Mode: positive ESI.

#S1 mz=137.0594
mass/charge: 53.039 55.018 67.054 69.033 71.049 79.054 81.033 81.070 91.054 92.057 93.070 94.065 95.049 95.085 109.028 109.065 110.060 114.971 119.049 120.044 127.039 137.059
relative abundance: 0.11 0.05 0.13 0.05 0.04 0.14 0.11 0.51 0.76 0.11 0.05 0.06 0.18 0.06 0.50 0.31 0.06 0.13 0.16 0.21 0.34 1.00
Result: Ion formula C8H9O2+; adduct and structure open. Possibly formed in the source. Confidence 1.00. tR 1.6 min.
Fragment ions: m/z 137.059 C8H9O2+ precursor | m/z 119.049 C8H7O+ (loss of H2O) | m/z 109.065 C7H9O+ (loss of CO) | m/z 109.028 C6H5O2+ (loss of C2H4) | m/z 95.049 C6H7O+ (loss of C2H2O) | m/z 93.070 C7H9+ (loss of CO2) | m/z 91.054 C7H7+ (loss of CH2O2) | m/z 81.070 C6H9+ (loss of C2O2) | m/z 81.033 C5H5O+ (loss of C3H4O) | m/z 79.054 C6H7+ (loss of C2H2O2) | m/z 71.049 C4H7O+ (loss of C4H2O) | m/z 69.033 C4H5O+ (loss of C4H4O) | m/z 67.054 C5H7+ (loss of C3H2O2) | m/z 55.018 C3H3O+ (loss of C5H6O) | m/z 53.039 C4H5+ (loss of C4H4O2)

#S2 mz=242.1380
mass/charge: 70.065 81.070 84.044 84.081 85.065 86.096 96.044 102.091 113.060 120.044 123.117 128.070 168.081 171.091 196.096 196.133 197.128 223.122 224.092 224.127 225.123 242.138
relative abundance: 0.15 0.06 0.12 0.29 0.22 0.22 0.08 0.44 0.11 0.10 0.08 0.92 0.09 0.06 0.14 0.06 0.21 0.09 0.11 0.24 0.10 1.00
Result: Ion formula C12H20NO4+; adduct and structure open. Confidence 1.00. tR 1.7 min.
Fragment ions: m/z 242.138 C12H20NO4+ precursor | m/z 224.127 C12H18NO3+ (loss of H2O) | m/z 196.133 C11H18NO2+ (loss of CH2O2) | m/z 196.096 C10H14NO3+ (loss of C2H6O) | m/z 128.070 C6H10NO2+ | m/z 123.117 C9H15+ | m/z 120.044 C7H6NO+ | m/z 113.060 C6H9O2+ | m/z 102.091 C5H12NO+ | m/z 96.044 C5H6NO+ | m/z 86.096 C5H12N+ | m/z 85.065 C5H9O+ | m/z 84.081 C5H10N+ | m/z 84.044 C4H6NO+ | m/z 81.070 C6H9+ | m/z 70.065 C4H8N+

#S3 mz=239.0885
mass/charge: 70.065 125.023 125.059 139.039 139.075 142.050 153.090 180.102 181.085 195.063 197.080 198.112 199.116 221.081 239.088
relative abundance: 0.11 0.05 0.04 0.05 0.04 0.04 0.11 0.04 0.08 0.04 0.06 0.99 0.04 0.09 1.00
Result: No annotation. tR 1.8 min.

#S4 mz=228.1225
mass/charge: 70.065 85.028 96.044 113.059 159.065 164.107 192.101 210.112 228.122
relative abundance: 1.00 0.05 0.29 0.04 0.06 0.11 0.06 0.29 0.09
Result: C11H18NO4+; most likely C11H17NO4 as [M+H]+. No structure assigned. Confidence 0.86. tR 1.8 min.
Fragment ions: m/z 228.122 C11H18NO4+ precursor | m/z 210.112 C11H16NO3+ (loss of H2O) | m/z 192.101 C11H14NO2+ (loss of 2 H2O) | m/z 164.107 C10H14NO+ (loss of CH2O2 + H2O) | m/z 159.065 C7H11O4+ (loss of C4H7N) | m/z 113.059 C6H9O2+ | m/z 96.044 C5H6NO+ | m/z 85.028 C4H5O2+ | m/z 70.065 C4H8N+

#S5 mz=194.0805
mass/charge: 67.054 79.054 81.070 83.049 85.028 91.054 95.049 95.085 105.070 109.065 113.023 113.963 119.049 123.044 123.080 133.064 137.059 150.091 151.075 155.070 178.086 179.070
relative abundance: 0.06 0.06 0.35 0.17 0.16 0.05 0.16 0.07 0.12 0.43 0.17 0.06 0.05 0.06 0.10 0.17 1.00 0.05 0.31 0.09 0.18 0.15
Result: Ion formula C10H12NO3+; adduct and structure open. Confidence 0.96. tR 1.8 min.
Fragment ions: m/z 155.070 C8H11O3+ (loss of C2HN) | m/z 151.075 C9H11O2+ (loss of HNCO) | m/z 150.091 C9H12NO+ (loss of CO2) | m/z 137.059 C8H9O2+ (loss of C2H3NO) | m/z 133.064 C9H9O+ (loss of CH3NO2) | m/z 123.080 C8H11O+ (loss of C2HNO2) | m/z 123.044 C7H7O2+ (loss of C3H5NO) | m/z 119.049 C8H7O+ (loss of C2H5NO2) | m/z 113.023 C5H5O3+ (loss of C5H7N) | m/z 109.065 C7H9O+ (loss of C3H3NO2) | m/z 105.070 C8H9+ (loss of C2H3NO3) | m/z 95.085 C7H11+ (loss of C3HNO3) | m/z 95.049 C6H7O+ (loss of C4H5NO2) | m/z 91.054 C7H7+ | m/z 85.028 C4H5O2+ | m/z 83.049 C5H7O+ | m/z 81.070 C6H9+ | m/z 79.054 C6H7+ | m/z 67.054 C5H7+

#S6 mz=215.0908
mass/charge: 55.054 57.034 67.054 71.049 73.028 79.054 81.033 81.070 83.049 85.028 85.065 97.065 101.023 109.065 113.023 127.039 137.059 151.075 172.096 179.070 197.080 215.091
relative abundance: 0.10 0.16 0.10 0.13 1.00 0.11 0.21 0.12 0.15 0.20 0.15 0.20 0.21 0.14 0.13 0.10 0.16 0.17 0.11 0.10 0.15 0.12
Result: Ion formula C10H15O5+; adduct and structure open. Confidence 0.99. tR 1.8 min.
Structure candidates for C10H14O5 [M+H]+, most likely first: Decarestrictine Q, CC1CC2OC2C(=O)CC(O)CC(=O)O1 0.06 | Botryolide A, CC1CC2OC2C2OC2C(O)CC(=O)O1 0.05 | something else 0.89
Fragment ions: m/z 215.091 C10H15O5+ precursor | m/z 197.080 C10H13O4+ (loss of H2O) | m/z 179.070 C10H11O3+ (loss of 2 H2O) | m/z 151.075 C9H11O2+ (loss of CH2O2 + H2O) | m/z 137.059 C8H9O2+ (loss of C2H6O3) | m/z 127.039 C6H7O3+ (loss of C4H8O2) | m/z 113.023 C5H5O3+ | m/z 109.065 C7H9O+ | m/z 101.023 C4H5O3+ | m/z 97.065 C6H9O+ | m/z 85.065 C5H9O+ | m/z 85.028 C4H5O2+ | m/z 83.049 C5H7O+ | m/z 81.070 C6H9+ | m/z 81.033 C5H5O+ | m/z 79.054 C6H7+ | m/z 73.028 C3H5O2+ | m/z 71.049 C4H7O+ | m/z 67.054 C5H7+ | m/z 57.034 C3H5O+ | m/z 55.054 C4H7+

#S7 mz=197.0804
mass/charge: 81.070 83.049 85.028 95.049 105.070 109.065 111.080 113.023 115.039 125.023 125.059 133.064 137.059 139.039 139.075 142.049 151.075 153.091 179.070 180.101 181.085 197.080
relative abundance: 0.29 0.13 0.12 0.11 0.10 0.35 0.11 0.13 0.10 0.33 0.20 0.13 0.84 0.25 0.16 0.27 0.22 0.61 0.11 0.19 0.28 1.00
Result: Ion formula C10H13O4+; adduct and structure open. Possibly formed in the source. Confidence 1.00. tR 1.9 min.
Fragment ions: m/z 197.080 C10H13O4+ precursor | m/z 179.070 C10H11O3+ (loss of H2O) | m/z 153.091 C9H13O2+ (loss of CO2) | m/z 151.075 C9H11O2+ (loss of CH2O2) | m/z 139.075 C8H11O2+ (loss of C2H2O2) | m/z 139.039 C7H7O3+ (loss of C3H6O) | m/z 137.059 C8H9O2+ (loss of C2H4O2) | m/z 133.064 C9H9O+ (loss of CH2O2 + H2O) | m/z 125.059 C7H9O2+ (loss of C3H4O2) | m/z 125.023 C6H5O3+ (loss of C4H8O) | m/z 115.039 C5H7O3+ (loss of C5H6O) | m/z 113.023 C5H5O3+ (loss of C5H8O) | m/z 111.080 C7H11O+ (loss of C3H2O3) | m/z 109.065 C7H9O+ (loss of C3H4O3) | m/z 105.070 C8H9+ (loss of C2H4O4) | m/z 95.049 C6H7O+ | m/z 85.028 C4H5O2+ | m/z 83.049 C5H7O+ | m/z 81.070 C6H9+

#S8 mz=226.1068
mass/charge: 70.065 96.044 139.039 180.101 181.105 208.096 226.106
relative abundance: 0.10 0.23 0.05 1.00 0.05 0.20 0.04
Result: Ion formula C11H16NO4+; adduct and structure open. Confidence 1.00. tR 2.0 min.
Fragment ions: m/z 226.106 C11H16NO4+ precursor | m/z 208.096 C11H14NO3+ (loss of H2O) | m/z 180.101 C10H14NO2+ (loss of CH2O2) | m/z 139.039 C7H7O3+ (loss of C4H9NO) | m/z 96.044 C5H6NO+ | m/z 70.065 C4H8N+

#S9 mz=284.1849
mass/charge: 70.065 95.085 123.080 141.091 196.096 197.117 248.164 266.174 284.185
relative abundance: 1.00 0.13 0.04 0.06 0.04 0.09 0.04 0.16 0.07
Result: Ion formula C15H26NO4+; adduct and structure open. Likely class: Organooxygen compounds. Confidence 1.00. tR 2.0 min.
Fragment ions: m/z 284.185 C15H26NO4+ precursor | m/z 266.174 C15H24NO3+ (loss of H2O) | m/z 248.164 C15H22NO2+ (loss of 2 H2O) | m/z 197.117 C11H17O3+ (loss of C4H9NO) | m/z 196.096 C10H14NO3+ (loss of C5H12O) | m/z 141.091 C8H13O2+ | m/z 123.080 C8H11O+ | m/z 95.085 C7H11+ | m/z 70.065 C4H8N+

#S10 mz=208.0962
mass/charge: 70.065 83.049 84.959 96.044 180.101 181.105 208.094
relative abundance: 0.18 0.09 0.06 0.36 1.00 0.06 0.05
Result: Ion formula C11H14NO3+; adduct and structure open. Confidence 0.99. tR 2.0 min.
Fragment ions: m/z 180.101 C10H14NO2+ (loss of CO) | m/z 96.044 C5H6NO+ | m/z 83.049 C5H7O+ | m/z 70.065 C4H8N+

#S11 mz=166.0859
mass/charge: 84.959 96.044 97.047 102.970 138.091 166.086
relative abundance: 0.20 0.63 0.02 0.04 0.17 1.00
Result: Ion formula C9H12NO2+; adduct and structure open. Confidence 0.98. tR 2.0 min.
Fragment ions: m/z 166.086 C9H12NO2+ precursor | m/z 138.091 C8H12NO+ (loss of CO) | m/z 96.044 C5H6NO+ (loss of C4H6O)

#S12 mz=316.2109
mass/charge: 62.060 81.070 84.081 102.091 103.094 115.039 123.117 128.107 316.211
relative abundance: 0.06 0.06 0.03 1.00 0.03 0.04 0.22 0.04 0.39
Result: C16H30NO5+; most likely C16H29NO5 as [M+H]+. No structure assigned. Confidence 0.91. tR 2.0 min.
Structure candidates for C16H29NO5 [M+H]+, most likely first: COC(=O)CCC(=O)OCCN1C(C)(C)CC(O)CC1(C)C 0.11 | CC1(C)CC(OC(=O)CCCC(=O)O)CC(C)(C)N1CCO (in silico) 0.03 | COC(=O)CCC(=O)OC1CC(C)(C)N(CCO)C(C)(C)C1 (in silico) 0.03 | something else 0.83
Fragment ions: m/z 316.211 C16H30NO5+ precursor | m/z 123.117 C9H15+ | m/z 115.039 C5H7O3+ | m/z 102.091 C5H12NO+ | m/z 81.070 C6H9+ | m/z 62.060 C2H8NO+

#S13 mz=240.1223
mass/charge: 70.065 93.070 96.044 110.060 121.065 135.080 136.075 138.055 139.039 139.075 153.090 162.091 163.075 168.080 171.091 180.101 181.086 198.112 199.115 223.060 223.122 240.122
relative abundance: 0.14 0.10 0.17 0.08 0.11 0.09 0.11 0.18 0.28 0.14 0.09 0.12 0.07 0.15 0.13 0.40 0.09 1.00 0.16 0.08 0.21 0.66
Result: Ion formula C12H18NO4+; adduct and structure open. Confidence 0.99. tR 2.0 min.
Fragment ions: m/z 240.122 C12H18NO4+ precursor | m/z 198.112 C10H16NO3+ (loss of C2H2O) | m/z 181.086 C10H13O3+ (loss of C2H5NO) | m/z 180.101 C10H14NO2+ (loss of C2H4O2) | m/z 168.080 C12H10N+ (loss of H8O4) | m/z 163.075 C10H11O2+ (loss of C2H7NO2) | m/z 162.091 C10H12NO+ (loss of C2H6O3) | m/z 153.090 C9H13O2+ (loss of C3H5NO2) | m/z 139.075 C8H11O2+ | m/z 139.039 C7H7O3+ | m/z 138.055 C7H8NO2+ | m/z 136.075 C8H10NO+ | m/z 135.080 C9H11O+ | m/z 121.065 C8H9O+ | m/z 110.060 C6H8NO+ | m/z 96.044 C5H6NO+ | m/z 93.070 C7H9+ | m/z 70.065 C4H8N+

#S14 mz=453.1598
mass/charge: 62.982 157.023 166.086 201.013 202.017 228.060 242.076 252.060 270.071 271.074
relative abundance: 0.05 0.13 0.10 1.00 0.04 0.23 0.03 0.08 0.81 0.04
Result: No annotation. tR 2.1 min.

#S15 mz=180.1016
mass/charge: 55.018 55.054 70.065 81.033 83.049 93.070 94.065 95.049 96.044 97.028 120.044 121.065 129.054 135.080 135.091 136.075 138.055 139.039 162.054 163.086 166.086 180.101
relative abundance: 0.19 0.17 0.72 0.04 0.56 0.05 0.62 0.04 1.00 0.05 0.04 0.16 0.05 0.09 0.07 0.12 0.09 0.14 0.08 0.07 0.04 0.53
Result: Ion formula C10H14NO2+; adduct and structure open. Confidence 0.99. tR 2.1 min.
Fragment ions: m/z 180.101 C10H14NO2+ precursor | m/z 138.055 C7H8NO2+ (loss of C3H6) | m/z 136.075 C8H10NO+ (loss of C2H4O) | m/z 135.080 C9H11O+ (loss of CH3NO) | m/z 121.065 C8H9O+ (loss of C2H5NO) | m/z 120.044 C7H6NO+ (loss of C3H8O) | m/z 97.028 C5H5O2+ (loss of C5H9N) | m/z 96.044 C5H6NO+ (loss of C5H8O) | m/z 94.065 C6H8N+ (loss of C4H6O2) | m/z 93.070 C7H9+ (loss of C3H5NO2) | m/z 83.049 C5H7O+ (loss of C5H7NO) | m/z 81.033 C5H5O+ (loss of C5H9NO) | m/z 70.065 C4H8N+ | m/z 55.054 C4H7+ | m/z 55.018 C3H3O+

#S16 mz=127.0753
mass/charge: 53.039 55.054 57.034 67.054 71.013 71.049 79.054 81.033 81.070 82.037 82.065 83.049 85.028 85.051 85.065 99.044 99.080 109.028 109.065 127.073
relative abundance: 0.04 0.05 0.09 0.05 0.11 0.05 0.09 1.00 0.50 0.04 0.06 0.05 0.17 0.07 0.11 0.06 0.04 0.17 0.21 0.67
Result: Unassigned. tR 2.2 min.

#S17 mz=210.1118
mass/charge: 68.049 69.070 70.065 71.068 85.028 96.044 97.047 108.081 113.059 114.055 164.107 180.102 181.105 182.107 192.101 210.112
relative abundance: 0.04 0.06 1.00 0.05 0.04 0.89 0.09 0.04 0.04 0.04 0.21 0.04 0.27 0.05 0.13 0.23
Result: Ion formula C11H16NO3+; adduct and structure open. Confidence 1.00. tR 2.2 min.
Fragment ions: m/z 210.112 C11H16NO3+ precursor | m/z 192.101 C11H14NO2+ (loss of H2O) | m/z 164.107 C10H14NO+ (loss of CH2O2) | m/z 113.059 C6H9O2+ (loss of C5H7NO) | m/z 96.044 C5H6NO+ | m/z 85.028 C4H5O2+ | m/z 70.065 C4H8N+ | m/z 69.070 C5H9+ | m/z 68.049 C4H6N+

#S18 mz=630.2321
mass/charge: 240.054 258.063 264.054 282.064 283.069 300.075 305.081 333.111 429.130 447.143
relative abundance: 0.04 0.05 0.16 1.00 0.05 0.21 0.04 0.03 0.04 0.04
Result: No annotation. tR 2.2 min.

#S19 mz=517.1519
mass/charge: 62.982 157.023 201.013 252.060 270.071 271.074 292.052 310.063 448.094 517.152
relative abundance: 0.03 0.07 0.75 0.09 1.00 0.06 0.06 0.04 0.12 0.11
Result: Unknown. tR 2.2 min.

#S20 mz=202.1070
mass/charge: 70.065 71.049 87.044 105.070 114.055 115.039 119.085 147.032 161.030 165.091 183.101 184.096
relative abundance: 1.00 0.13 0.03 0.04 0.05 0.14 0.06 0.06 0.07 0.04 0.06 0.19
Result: Ion formula C9H16NO4+; adduct and structure open. Confidence 1.00. tR 2.2 min.
Fragment ions: m/z 184.096 C9H14NO3+ (loss of H2O) | m/z 115.039 C5H7O3+ (loss of C4H9NO) | m/z 114.055 C5H8NO2+ (loss of C4H8O2) | m/z 105.070 C8H9+ (loss of CH7NO4) | m/z 71.049 C4H7O+ | m/z 70.065 C4H8N+

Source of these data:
Source given for the study: Alternaria
Mass spectrometer: Q Exactive
Preparation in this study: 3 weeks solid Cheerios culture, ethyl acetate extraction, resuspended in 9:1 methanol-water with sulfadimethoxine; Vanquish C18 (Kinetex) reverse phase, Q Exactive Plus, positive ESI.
This injection: method: C18 reverse phase, positive ESI, Q Exactive; extract: ethyl acetate; material: fungal culture extract; time: 3 weeks
Title: Chemical and Genetic Fungal Diversity
